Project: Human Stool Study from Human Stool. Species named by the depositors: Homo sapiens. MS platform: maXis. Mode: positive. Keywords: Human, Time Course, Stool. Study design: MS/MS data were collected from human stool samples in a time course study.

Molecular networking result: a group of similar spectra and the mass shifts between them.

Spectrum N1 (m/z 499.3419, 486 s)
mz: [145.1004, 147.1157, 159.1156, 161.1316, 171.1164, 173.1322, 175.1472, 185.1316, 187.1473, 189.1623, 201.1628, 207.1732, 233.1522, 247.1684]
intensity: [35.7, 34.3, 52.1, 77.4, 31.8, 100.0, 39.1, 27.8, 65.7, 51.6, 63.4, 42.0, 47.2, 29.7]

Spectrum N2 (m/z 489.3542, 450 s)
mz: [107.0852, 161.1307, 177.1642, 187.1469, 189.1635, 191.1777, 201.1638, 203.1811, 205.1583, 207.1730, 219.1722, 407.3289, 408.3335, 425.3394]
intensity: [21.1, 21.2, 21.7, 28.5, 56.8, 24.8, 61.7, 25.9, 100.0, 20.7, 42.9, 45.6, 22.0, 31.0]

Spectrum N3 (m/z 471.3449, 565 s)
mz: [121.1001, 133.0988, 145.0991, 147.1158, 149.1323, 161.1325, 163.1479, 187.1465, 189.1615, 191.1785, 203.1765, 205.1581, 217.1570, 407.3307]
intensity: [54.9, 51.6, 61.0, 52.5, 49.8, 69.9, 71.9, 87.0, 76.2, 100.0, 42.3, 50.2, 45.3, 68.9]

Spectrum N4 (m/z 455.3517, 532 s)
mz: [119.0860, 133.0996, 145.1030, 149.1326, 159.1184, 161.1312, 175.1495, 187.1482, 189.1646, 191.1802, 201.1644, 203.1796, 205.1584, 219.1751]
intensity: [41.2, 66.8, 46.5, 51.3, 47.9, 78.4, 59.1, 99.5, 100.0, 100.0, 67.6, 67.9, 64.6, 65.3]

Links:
N2 vs N3: delta m/z 18.0092, +H2O
N1 vs N3: delta m/z 27.9970, +CO
N3 vs N4: delta m/z 15.9933, +O

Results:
N2: [M+H]+ of C30H48O5: euscaphic acid, CC1CCC2(C(=O)O)CCC3(C)C(=CCC4C5(C)CC(O)C(O)C(C)(C)C5CCC43C)C2C1(C)O, or an isomer much like it.
N3: The ion is C30H47O4+.
N1: Fragment formulas: 201.1628 C15H21+, 187.1473 C14H19+, 173.1322 C13H17+, 161.1316 C12H17+. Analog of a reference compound (C=C(C)C1CCC2(C(=O)O)CCC3(C)C(CCC4C5(C)CCC(=O)C(C)(C)C5C(O)CC43C)C12); mass difference +27.9949, +CO. That gives C31H46O5 ([M+H]+). The link is tentative.
N4: The ion is C30H47O3+.
